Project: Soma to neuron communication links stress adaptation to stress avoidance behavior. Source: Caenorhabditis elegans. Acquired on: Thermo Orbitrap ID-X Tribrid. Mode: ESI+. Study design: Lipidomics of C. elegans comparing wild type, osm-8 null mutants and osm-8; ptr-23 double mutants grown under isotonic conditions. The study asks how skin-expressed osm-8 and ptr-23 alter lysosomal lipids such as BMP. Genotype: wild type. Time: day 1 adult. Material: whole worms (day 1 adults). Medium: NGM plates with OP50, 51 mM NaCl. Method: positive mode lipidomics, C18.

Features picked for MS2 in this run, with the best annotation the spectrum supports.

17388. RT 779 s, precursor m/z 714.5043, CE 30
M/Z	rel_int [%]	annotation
118.868	19
120.966	54
164.008	100	C2H8NNaO4P+
203.847	17
551.502	50	C35H67O4+
573.486	54
671.465	21
ID: C37H74NNaO8P+; most likely C37H74NO8P as [M+Na]+. No structure assigned. Likely class: Glycerophospholipids.

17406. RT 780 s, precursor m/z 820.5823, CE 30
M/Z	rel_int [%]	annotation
86.096	26	C5H12N+
95.085	3
146.982	100	C2H5NaO4P+
184.073	16
465.237	3
615.533	33	C40H71O4+
637.516	92
638.516	6
761.509	44	C42H75NaO8P+
820.582	30	C45H84NNaO8P+ precursor
ID: Tentative composition C45H84NNaO8P+.

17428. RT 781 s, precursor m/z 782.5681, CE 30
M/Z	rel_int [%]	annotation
86.096	9	C5H12N+
146.981	34	C2H5NaO4P+
184.073	100
577.518	12	C37H69O4+
599.501	20
723.491	13	C39H73NaO8P+
782.570	12	C42H82NNaO8P+ precursor
ID: Composition C42H82NNaO8P+; not identified further. Likely class: Glycerophospholipids.

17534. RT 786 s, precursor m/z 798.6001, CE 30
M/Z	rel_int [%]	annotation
86.096	3
184.073	100	C5H15NO4P+
ID: Tentative composition C45H85NO8P+.

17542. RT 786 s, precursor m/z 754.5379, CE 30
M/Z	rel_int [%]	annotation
95.085	26	C7H11+
115.043	18
184.074	37	C5H15NO4P+
226.809	14
327.288	25	C20H39O3+
341.305	42
532.550	13
613.518	100	C40H69O4+
ID: Composition C42H77NO8P+; not identified further.

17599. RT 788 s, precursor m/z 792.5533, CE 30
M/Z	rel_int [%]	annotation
86.096	10	C5H12N+
118.002	6
184.073	100	C5H15NO4P+
314.130	6
520.601	7
546.019	6
ID: Tentative composition C45H79NO8P+.

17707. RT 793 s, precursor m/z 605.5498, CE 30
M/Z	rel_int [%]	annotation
69.070	16	C5H9+
71.086	15	C5H11+
81.070	26	C6H9+
83.085	21	C6H11+
85.101	14	C6H13+
95.085	34	C7H11+
97.101	22	C7H13+
109.101	25	C8H13+
123.117	11	C9H15+
605.550	100	C39H73O4+ precursor
ID: Composition C39H73O4+; not identified further.

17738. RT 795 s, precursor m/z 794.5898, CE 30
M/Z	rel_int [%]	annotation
95.085	8	C7H11+
97.101	4	C7H13+
109.101	5	C8H13+
184.073	17
265.253	5	C18H33O+
267.269	3
341.305	4
605.550	100	C39H73O4+
606.554	6
653.549	12
ID: Level 3: PG 36:1 | C42H81O10P | [M+NH4]+.

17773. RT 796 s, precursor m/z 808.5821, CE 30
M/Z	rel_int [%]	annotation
86.096	23	C5H12N+
146.982	100	C2H5NaO4P+
265.252	4
467.253	5	C23H41NaO6P+
603.534	31	C39H71O4+
625.516	75
626.520	6
749.508	36	C41H75NaO8P+
750.514	4
808.582	28	C44H84NNaO8P+ precursor
ID: Composition C44H84NNaO8P+; not identified further.

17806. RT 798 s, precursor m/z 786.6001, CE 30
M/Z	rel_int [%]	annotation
86.096	3
184.073	100	C5H15NO4P+
ID: Composition C44H85NO8P+; not identified further.

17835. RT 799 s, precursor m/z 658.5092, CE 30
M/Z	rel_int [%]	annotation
89.060	100	C4H9O2+
109.056	41
133.086	81	C6H13O3+
173.083	37	C11H11NO+•
177.112	38	C8H17O4+
631.345	35
ID: Composition C33H72NO11+; not identified further.

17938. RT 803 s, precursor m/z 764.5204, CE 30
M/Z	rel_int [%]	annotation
83.086	40	C6H11+
97.101	49	C7H13+
120.966	52
164.009	79	C2H8NNaO4P+
184.073	91
186.077	35
382.162	23
601.516	27	C37H70NaO4+
623.502	100	C37H70NO4P+•
721.464	28	C38H69NNaO8P+•
ID: Composition C41H76NNaO8P+; not identified further.

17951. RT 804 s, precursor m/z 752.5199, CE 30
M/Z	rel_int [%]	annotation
97.102	7	C7H13+
120.966	61
164.008	96	C2H8NNaO4P+
184.074	8
305.142	6
447.246	7
589.520	56
611.499	100	C38H68NaO4+
709.480	26
752.520	23	C40H76NNaO8P+ precursor
ID: Composition C40H76NNaO8P+; not identified further. Likely class: Glycerophospholipids.

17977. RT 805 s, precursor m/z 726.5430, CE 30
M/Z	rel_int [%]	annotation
81.070	9	C6H9+
95.085	12	C7H11+
109.101	8	C8H13+
133.101	4
137.133	4	C10H17+
292.299	6	C20H38N+
337.274	100	C21H37O3+
338.278	4
390.277	20	C20H41NO4P+
585.524	9	C39H69O3+
ID: C41H77NO7P+; most likely C41H76NO7P as [M+H]+. No structure assigned.

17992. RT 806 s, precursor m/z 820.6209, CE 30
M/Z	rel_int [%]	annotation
86.096	9	C5H12N+
146.982	24
184.073	100	C5H15NO4P+
276.299	3
316.656	2
615.537	5
637.519	25	C42H69O4+
638.517	3
761.509	6
ID: C48H87NO7P+; most likely C48H86NO7P as [M+H]+. No structure assigned.

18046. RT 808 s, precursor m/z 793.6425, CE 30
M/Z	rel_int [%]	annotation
86.096	3
184.073	100	C5H15NO4P+
ID: C43H90N2O8P+; most likely C43H86NO8P as [M+NH4]+. No structure assigned. Likely class: Glycerophospholipids.

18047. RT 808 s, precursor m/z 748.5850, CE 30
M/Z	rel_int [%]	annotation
86.096	2
184.073	100	C5H15NO4P+
ID: Lipid PC 33:0 (C41H82NO8P, [M+H]+); chains and positions are not fixed.

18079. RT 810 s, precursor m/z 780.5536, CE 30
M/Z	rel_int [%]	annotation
91.054	6	C7H7+
95.085	14	C7H11+
109.101	9	C8H13+
119.085	7	C9H11+
123.116	6	C9H15+
131.085	8	C10H11+
353.305	12	C22H41O3+
355.320	50	C22H43O3+
639.534	100	C42H71O4+
640.537	8
ID: PE 39:5, C44H78NO8P, [M+H]+; phosphatidylethanolamine by its class-specific fragments.

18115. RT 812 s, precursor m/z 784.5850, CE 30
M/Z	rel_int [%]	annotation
83.085	4	C6H11+
95.085	11	C7H11+
109.101	8	C8H13+
121.101	4	C9H13+
123.116	6	C9H15+
170.057	28	C4H13NO4P+
184.073	9	C5H15NO4P+
263.236	5	C18H31O+
615.534	100	C40H71O4+
616.539	8
ID: C44H83NO8P+; most likely C44H82NO8P as [M+H]+. No structure assigned.
Ranked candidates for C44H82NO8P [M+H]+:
- CCCCCC=CCC=CCCCCCCCC(=O)OCC(COP(=O)(O)OCCN(C)C)OC(=O)CCCCCCCCC=CCCCCCCCC (in silico), p=10%
- something else, p=90%

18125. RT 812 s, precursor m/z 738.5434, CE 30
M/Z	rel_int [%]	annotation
81.070	8	C6H9+
93.070	6	C7H9+
95.086	11	C7H11+
107.085	8	C8H11+
109.101	8	C8H13+
280.300	10	C19H38N+
293.286	8
361.273	100	C23H37O3+
362.275	7
378.275	19	C19H41NO4P+
ID: Composition C42H77NO7P+; not identified further.

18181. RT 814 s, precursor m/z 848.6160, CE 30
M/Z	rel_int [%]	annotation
184.073	100	C5H15NO4P+
ID: Tentative composition C49H87NO8P+.

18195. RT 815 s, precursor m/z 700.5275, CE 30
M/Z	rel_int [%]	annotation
88.112	29	C5H14N+
95.086	9	C7H11+
109.101	6	C8H13+
309.242	100	C19H33O3+
392.291	18	C20H43NO4P+
488.474	7
519.236	8
ID: C39H75NO7P+; most likely C39H74NO7P as [M+H]+. No structure assigned.

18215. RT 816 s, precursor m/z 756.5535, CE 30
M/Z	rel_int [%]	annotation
81.070	7	C6H9+
83.085	4	C6H11+
93.070	5	C7H9+
95.085	10	C7H11+
97.101	5	C7H13+
107.085	4	C8H11+
109.101	7	C8H13+
123.116	4	C9H15+
615.534	100	C40H71O4+
616.539	9
ID: PE 37:3, C42H78NO8P, [M+H]+; phosphatidylethanolamine by its class-specific fragments.

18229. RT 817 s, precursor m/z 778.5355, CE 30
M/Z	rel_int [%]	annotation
120.966	38
164.008	84	C2H8NNaO4P+
228.149	7
249.920	7
339.289	100	C21H39O3+
615.536	26
637.516	82
735.489	19
778.543	12	C42H78NNaO8P+ precursor
ID: Tentative composition C42H78NNaO8P+.

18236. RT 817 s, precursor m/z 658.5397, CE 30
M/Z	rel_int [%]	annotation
81.070	40	C6H9+
89.060	57
95.086	33	C7H11+
105.070	32	C8H9+
133.086	64
135.116	23	C10H15+
147.117	23	C11H15+
287.236	25	C20H31O+
337.274	100	C21H37O3+
361.275	94
ID: diacylglycerol; DG 18:2_20:4; C41H68O5; [M+NH4]+.

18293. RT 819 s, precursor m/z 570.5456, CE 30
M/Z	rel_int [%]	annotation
89.059	100
133.086	96
177.111	22
268.264	28	C17H34NO+
286.274	37	C17H36NO2+
287.723	19
534.528	24
552.537	72
ID: C35H72NO4+; most likely C35H71NO4 as [M+H]+. No structure assigned.

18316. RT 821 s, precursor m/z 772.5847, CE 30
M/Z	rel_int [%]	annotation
81.070	7	C6H9+
83.085	6	C6H11+
95.085	10	C7H11+
97.101	6	C7H13+
109.101	7	C8H13+
170.057	27	C4H13NO4P+
184.073	9	C5H15NO4P+
265.252	12	C18H33O+
603.534	100	C39H71O4+
604.538	9
ID: C43H83NO8P+; most likely C43H82NO8P as [M+H]+. No structure assigned.
Ranked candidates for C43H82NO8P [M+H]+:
- CCCCCCCCC=CCCCCCCCC(=O)OCC(COP(=O)(O)OCCN(C)C)OC(=O)CCCCCCCC=CCCCCCCCC, p=12%
- something else, p=88%

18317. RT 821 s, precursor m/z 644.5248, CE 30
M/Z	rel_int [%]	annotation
81.070	13	C6H9+
95.085	13	C7H11+
109.101	10	C8H13+
131.085	11	C10H11+
135.117	11	C10H15+
145.101	10	C11H13+
201.164	20	C15H21+
267.211	12	C20H27+
325.274	100	C20H37O3+
359.256	16	C23H35O3+
ID: C40H70NO5+; most likely C40H66O5 as [M+NH4]+. No structure assigned. Likely class: Glycerolipids.

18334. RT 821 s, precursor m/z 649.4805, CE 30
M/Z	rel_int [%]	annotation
325.215	6	C22H29O2+
381.241	5	C25H33O3+
649.479	100	C40H66NaO5+ precursor
ID: Tentative composition C40H66NaO5+.

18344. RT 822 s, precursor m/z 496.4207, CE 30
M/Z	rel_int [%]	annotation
89.060	66
133.086	74
177.113	49
283.175	100	C12H27O7+
ID: C26H58NO7+; most likely C26H54O7 as [M+NH4]+. No structure assigned.
Ranked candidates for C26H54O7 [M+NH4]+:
- 3,6,9,12,15,18-Hexaoxadotriacontan-1-ol, CCCCCCCCCCCCCCOCCOCCOCCOCCOCCOCCO, p=30%
- CCCCCCCCCCCCC(C)OCCOCCOCCOCCOCCOCCO (in silico), p=7%
- something else, p=63%
